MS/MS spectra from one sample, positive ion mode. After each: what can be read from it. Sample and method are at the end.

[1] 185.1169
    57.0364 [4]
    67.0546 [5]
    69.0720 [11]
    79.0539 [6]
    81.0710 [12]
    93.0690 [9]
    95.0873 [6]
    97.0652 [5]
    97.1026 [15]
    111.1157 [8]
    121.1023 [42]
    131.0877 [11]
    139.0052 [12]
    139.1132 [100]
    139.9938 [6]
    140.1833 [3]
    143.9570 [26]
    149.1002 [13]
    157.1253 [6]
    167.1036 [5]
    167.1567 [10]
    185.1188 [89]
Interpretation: Ion formula C10H17O3+; adduct and structure open. Likely class: Lactones. RT 14.8 min.
Annotated peaks: 67.0546: C5H7+ (C5H10O3 lost) | 79.0539: C6H7+ (C4H10O3 lost) | 81.0710: C6H9+ (C4H8O3 lost) | 93.0690: C7H9+ (C3H8O3 lost) | 97.0652: C6H9O+ (C4H8O2 lost) | 97.1026: C7H13+ (C3H4O3 lost) | 111.1157: C8H15+ (C2H2O3 lost) | 121.1023: C9H13+ (CH2O2 + H2O lost) | 139.1132: C9H15O+ (CH2O2 lost) | 185.1188: C10H17O3+ precursor

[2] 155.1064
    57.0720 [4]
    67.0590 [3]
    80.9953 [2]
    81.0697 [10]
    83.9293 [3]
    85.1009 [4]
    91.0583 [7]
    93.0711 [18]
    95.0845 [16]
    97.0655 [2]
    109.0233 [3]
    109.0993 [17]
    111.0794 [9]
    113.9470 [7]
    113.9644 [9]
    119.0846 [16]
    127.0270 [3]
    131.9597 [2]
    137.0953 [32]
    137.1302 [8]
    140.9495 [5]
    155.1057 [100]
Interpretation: Ion formula C9H15O2+; adduct and structure open. RT 14.3 min.
Chance of each structure for C9H14O2 [M+H]+: Octahydrocoumarin, trans-(-)-, O=C1CCC2CCCCC2O1 (10%) | other (90%)
Annotated peaks: 81.0697: C6H9+ (C3H6O2 lost) | 85.1009: C6H13+ (C3H2O2 lost) | 93.0711: C7H9+ (C2H6O2 lost) | 95.0845: C7H11+ (C2H4O2 lost) | 97.0655: C6H9O+ (C3H6O lost) | 111.0794: C7H11O+ (C2H4O lost) | 119.0846: C9H11+ (2 H2O lost) | 137.0953: C9H13O+ (H2O lost) | 155.1057: C9H15O2+ precursor

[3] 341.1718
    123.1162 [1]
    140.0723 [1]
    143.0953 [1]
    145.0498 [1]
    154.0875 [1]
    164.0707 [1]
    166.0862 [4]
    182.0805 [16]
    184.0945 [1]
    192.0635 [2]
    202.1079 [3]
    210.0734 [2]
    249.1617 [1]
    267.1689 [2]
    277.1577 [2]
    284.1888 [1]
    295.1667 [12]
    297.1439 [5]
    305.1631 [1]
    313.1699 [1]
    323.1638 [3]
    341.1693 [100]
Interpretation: Ion formula C16H25N2O6+; adduct and structure open. Likely class: Carboxylic acids and derivatives. RT 14.6 min.
Annotated peaks: 123.1162: C9H15+ | 145.0498: C6H9O4+ (C10H16N2O2 lost) | 154.0875: C8H12NO2+ (C8H13NO4 lost) | 164.0707: C9H10NO2+ (C7H15NO4 lost) | 166.0862: C9H12NO2+ (C7H13NO4 lost) | 182.0805: C9H12NO3+ (C7H13NO3 lost) | 202.1079: C9H16NO4+ (C7H9NO2 lost) | 249.1617: C14H21N2O2+ (C2H4O4 lost) | 267.1689: C14H23N2O3+ (C2H2O3 lost) | 295.1667: C15H23N2O4+ (CH2O2 lost) | 297.1439: C14H21N2O5+ (C2H4O lost) | 341.1693: C16H25N2O6+ precursor

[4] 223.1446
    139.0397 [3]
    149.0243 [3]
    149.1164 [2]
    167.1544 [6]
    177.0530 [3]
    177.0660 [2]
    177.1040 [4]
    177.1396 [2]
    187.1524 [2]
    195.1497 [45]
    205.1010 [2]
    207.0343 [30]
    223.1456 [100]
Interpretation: Ion formula C12H19N2O2+; adduct and structure open. RT 14.5 min.
Annotated peaks: 167.1544: C10H19N2+ (C2O2 lost) | 177.1040: C10H13N2O+ (C2H6O lost) | 195.1497: C11H19N2O+ (CO lost) | 223.1456: C12H19N2O2+ precursor

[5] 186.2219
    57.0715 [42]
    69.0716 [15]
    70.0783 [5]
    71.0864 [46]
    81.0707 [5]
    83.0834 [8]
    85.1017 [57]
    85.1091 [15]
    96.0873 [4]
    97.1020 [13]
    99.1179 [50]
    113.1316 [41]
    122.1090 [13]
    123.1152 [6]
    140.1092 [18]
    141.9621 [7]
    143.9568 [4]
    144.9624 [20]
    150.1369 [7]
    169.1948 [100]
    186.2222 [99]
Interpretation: Ion formula C12H28N+; adduct and structure open. RT 14.7 min.
Annotated peaks: 71.0864: C5H11+ (C7H17N lost) | 85.1017: C6H13+ (C6H15N lost) | 97.1020: C7H13+ (C5H15N lost) | 99.1179: C7H15+ (C5H13N lost) | 113.1316: C8H17+ (C4H11N lost) | 169.1948: C12H25+ (NH3 lost) | 186.2222: C12H28N+ precursor

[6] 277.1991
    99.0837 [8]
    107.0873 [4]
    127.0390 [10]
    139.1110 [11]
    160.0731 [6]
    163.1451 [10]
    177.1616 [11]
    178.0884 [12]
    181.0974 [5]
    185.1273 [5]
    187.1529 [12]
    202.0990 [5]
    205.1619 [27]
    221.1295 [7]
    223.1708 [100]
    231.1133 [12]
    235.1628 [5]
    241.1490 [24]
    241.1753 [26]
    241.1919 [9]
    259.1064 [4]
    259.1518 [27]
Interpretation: No annotation. RT 14.3 min.

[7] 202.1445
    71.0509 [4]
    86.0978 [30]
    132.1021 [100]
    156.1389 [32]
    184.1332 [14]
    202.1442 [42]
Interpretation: Ion formula C10H20NO3+; adduct and structure open. Likely class: Carboxylic acids and derivatives. RT 14.2 min.
Annotated peaks: 86.0978: C5H12N+ (C5H8O3 lost) | 132.1021: C6H14NO2+ (C4H6O lost) | 156.1389: C9H18NO+ (CH2O2 lost) | 184.1332: C10H18NO2+ (H2O lost) | 202.1442: C10H20NO3+ precursor

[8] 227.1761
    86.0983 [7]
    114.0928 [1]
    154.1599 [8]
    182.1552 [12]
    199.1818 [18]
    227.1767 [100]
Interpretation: Likely formula C12H22N2O2 ([M+H]+, ion C12H23N2O2+). Likely class: Carboxylic acids and derivatives. RT 14.3 min.
Chance of each structure for C12H22N2O2 [M+H]+: Cyclo(L-leucyl-leucyl), CC(C)CC1NC(=O)C(CC(C)C)NC1=O (28%) | Cyclo-(Leu-Ile), CCC(C)C1N=C(O)C(CC(C)C)N=C1O (14%) | cyclo(L-isoleucyl-isoleucyl), CCC(C)C1NC(=O)C(C(C)CC)NC1=O (7%) | other (51%)
Annotated peaks: 154.1599: C10H20N+ (C2H3NO2 lost) | 182.1552: C11H20NO+ (CH3NO lost) | 199.1818: C11H23N2O+ (CO lost) | 227.1767: C12H23N2O2+ precursor

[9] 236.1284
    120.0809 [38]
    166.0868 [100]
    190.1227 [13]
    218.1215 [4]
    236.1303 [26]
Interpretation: Ion formula probably C13H18NO3+. Likely class: Carboxylic acids and derivatives. RT 15.0 min.
Chance of each structure for C13H17NO3 [M+H]+: 2-(2-methylpropanoylamino)-3-phenylpropanoic acid, CC(C)C(=O)NC(Cc1ccccc1)C(=O)O (29%) | Phe-C4:0, CCCC(=O)NC(Cc1ccccc1)C(=O)O (16%) | other (55%)
Annotated peaks: 120.0809: C8H10N+ (C5H8O3 lost) | 166.0868: C9H12NO2+ (C4H6O lost) | 190.1227: C12H16NO+ (CH2O2 lost) | 236.1303: C13H18NO3+ precursor

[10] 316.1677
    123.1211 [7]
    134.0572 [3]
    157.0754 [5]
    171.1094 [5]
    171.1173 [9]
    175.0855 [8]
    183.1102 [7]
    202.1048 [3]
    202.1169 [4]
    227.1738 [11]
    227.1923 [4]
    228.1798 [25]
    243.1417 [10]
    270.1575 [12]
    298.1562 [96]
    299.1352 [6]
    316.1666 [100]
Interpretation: Likely formula C17H21N3O3 ([M+H]+, ion C17H22N3O3+). RT 14.5 min.
Chance of each structure for C17H21N3O3 [M+H]+: CC(C)CC1NC(=O)C2CC3(O)c4ccccc4NC3N2C1=O (22%) | CCC(C)C1NC(=O)C2CC3(O)c4ccccc4NC3N2C1=O (in silico) (5%) | other (73%)
Annotated peaks: 157.0754: C10H9N2+ (C7H13NO3 lost) | 171.1173: C13H15+ (C4H7N3O3 lost) | 175.0855: C10H11N2O+ (C7H11NO2 lost) | 298.1562: C17H20N3O2+ (H2O lost) | 316.1666: C17H22N3O3+ precursor

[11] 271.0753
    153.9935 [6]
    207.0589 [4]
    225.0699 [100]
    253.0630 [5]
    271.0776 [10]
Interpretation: Likely formula C11H14N2O4S ([M+H]+, ion C11H15N2O4S+). Likely class: Carboxylic acids and derivatives. RT 15.2 min.
Chance of each structure for C11H14N2O4S [M+H]+: 3-methyl-2-[(2-nitrophenyl)sulfanylamino]butanoic acid, CC(C)C(NSc1ccccc1[N+](=O)[O-])C(=O)O (14%) | CC(C)C(NC(=O)c1cc(C(N)=O)cs1)C(=O)O (7%) | other (79%)
Annotated peaks: 207.0589: C10H11N2OS+ (CH2O2 + H2O lost) | 225.0699: C10H13N2O2S+ (CH2O2 lost) | 253.0630: C11H13N2O3S+ (H2O lost) | 271.0776: C11H15N2O4S+ precursor

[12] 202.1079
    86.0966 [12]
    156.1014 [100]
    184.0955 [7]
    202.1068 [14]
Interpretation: Ion formula C9H16NO4+; adduct and structure open. Likely class: Carboxylic acids and derivatives. RT 13.7 min.
Annotated peaks: 86.0966: C5H12N+ (C4H4O4 lost) | 156.1014: C8H14NO2+ (CH2O2 lost) | 202.1068: C9H16NO4+ precursor

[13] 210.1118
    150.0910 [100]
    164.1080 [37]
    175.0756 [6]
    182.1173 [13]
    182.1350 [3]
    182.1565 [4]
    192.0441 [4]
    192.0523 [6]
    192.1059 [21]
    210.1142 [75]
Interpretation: Ion formula C11H16NO3+; adduct and structure open. RT 15.0 min.
Annotated peaks: 150.0910: C9H12NO+ (C2H4O2 lost) | 164.1080: C10H14NO+ (CH2O2 lost) | 175.0756: C11H11O2+ (H2O + NH3 lost) | 182.1173: C10H16NO2+ (CO lost) | 210.1142: C11H16NO3+ precursor

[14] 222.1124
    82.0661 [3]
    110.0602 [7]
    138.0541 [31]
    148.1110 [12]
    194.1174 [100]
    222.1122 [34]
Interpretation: Likely formula C12H15NO3 ([M+H]+, ion C12H16NO3+). RT 14.6 min.
Chance of each structure for C12H15NO3 [M+H]+: CCC(C)C1C(=O)OCc2ccc(C=O)n21 (42%) | Cc1ccc(C=O)n1C1C(=O)OC(C)C1C (in silico) (3%) | other (55%)
Annotated peaks: 110.0602: C6H8NO+ (C6H8O2 lost) | 138.0541: C7H8NO2+ (C5H8O lost) | 194.1174: C11H16NO2+ (CO lost) | 222.1122: C12H16NO3+ precursor

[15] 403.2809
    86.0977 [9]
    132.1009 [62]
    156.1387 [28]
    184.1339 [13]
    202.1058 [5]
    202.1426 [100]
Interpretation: Ion formula C20H39N2O6+; adduct and structure open. Likely class: Carboxylic acids and derivatives. RT 14.2 min.
Annotated peaks: 86.0977: C5H12N+ | 132.1009: C6H14NO2+ | 156.1387: C9H18NO+ | 184.1339: C10H18NO2+ | 202.1426: C10H20NO3+

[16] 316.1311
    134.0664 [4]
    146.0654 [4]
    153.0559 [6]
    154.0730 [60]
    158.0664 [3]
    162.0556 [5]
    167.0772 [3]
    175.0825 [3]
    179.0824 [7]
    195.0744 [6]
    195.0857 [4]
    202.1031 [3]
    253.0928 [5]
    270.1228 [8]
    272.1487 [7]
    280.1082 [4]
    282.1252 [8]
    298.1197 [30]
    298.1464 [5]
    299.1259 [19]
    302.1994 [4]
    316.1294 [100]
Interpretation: Likely formula C16H17N3O4 ([M+H]+, ion C16H18N3O4+). RT 13.9 min.
Chance of each structure for C16H17N3O4 [M+H]+: Asperochramide D, O=C1NC(CC2(O)C(=O)Nc3ccccc32)C(=O)N2CCCC12 (11%) | other (89%)
Annotated peaks: 153.0559: C8H9O3+ (C8H9N3O lost) | 162.0556: C9H8NO2+ (C7H10N2O2 lost) | 179.0824: C9H11N2O2+ (C7H7NO2 lost) | 270.1228: C15H16N3O2+ (CH2O2 lost) | 280.1082: C16H14N3O2+ (2 H2O lost) | 298.1197: C16H16N3O3+ (H2O lost) | 316.1294: C16H18N3O4+ precursor

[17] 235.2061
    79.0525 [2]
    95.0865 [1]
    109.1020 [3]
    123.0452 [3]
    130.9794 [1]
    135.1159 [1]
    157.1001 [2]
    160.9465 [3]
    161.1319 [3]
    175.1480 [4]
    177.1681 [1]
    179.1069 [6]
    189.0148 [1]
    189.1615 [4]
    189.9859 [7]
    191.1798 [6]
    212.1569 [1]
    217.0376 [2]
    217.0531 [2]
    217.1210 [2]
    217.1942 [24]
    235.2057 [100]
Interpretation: Ion formula C16H27O+; adduct and structure open. RT 14.7 min.
Chance of each structure for C16H26O [M+H]+: CC(C)C1OC2CCCCC2C2=CCCCC21 (14%) | CCCC1OC2CCCCC2C2=CCCCC21 (11%) | 2-butyl-4-prop-2-enyl-1-oxaspiro[4.5]dec-3-ene, C=CCC1=CC(CCCC)OC12CCCCC2 (9%) | C=C1CC2(C)OC3(CC2C(C)C)C(C)CCC13 (3%) | other (63%)
Annotated peaks: 95.0865: C7H11+ (C9H16O lost) | 109.1020: C8H13+ (C8H14O lost) | 135.1159: C10H15+ (C6H12O lost) | 161.1319: C12H17+ (C4H10O lost) | 175.1480: C13H19+ (C3H8O lost) | 191.1798: C14H23+ (C2H4O lost) | 217.1942: C16H25+ (H2O lost) | 235.2057: C16H27O+ precursor

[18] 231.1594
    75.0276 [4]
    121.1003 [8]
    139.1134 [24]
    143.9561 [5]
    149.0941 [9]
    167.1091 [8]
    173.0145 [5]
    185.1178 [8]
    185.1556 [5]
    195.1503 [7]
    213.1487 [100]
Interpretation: Ion formula C12H23O4+; adduct and structure open. Another ion of the same compound would help confirm this. RT 14.8 min.
Annotated peaks: 121.1003: C9H13+ (C3H10O4 lost) | 185.1178: C10H17O3+ (C2H6O lost) | 213.1487: C12H21O3+ (H2O lost)

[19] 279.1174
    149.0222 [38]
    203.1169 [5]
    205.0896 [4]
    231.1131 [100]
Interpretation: Likely formula C14H18N2O2S ([M+H]+, ion C14H19N2O2S+). RT 14.0 min.
Chance of each structure for C14H18N2O2S [M+H]+: 3-benzyl-6-(2-methylsulfanylethyl)piperazine-2,5-dione, CSCCC1NC(=O)C(Cc2ccccc2)NC1=O (in silico) (20%) | other (80%)
Annotated peaks: 203.1169: C12H15N2O+ (C2H4OS lost) | 231.1131: C13H15N2O2+ (CH4S lost)

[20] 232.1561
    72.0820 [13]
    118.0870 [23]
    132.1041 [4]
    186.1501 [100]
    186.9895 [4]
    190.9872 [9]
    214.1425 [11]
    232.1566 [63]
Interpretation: Ion formula C11H22NO4+; adduct and structure open. Likely class: Carboxylic acids and derivatives. RT 14.5 min.
Annotated peaks: 72.0820: C4H10N+ (C7H12O4 lost) | 118.0870: C5H12NO2+ (C6H10O2 lost) | 186.1501: C10H20NO2+ (CH2O2 lost) | 214.1425: C11H20NO3+ (H2O lost) | 232.1566: C11H22NO4+ precursor

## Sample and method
Source: Aspergillus sydowii
Mass spectrometer: TripleTOF 5600
Run details: treatment: 1 M NaCl (optimal); time: 4 days; strain: EXF-12860; material: culture supernatant; method: TripleTOF 5600+ positive, Phenyl-Hexyl nanoLC
Title: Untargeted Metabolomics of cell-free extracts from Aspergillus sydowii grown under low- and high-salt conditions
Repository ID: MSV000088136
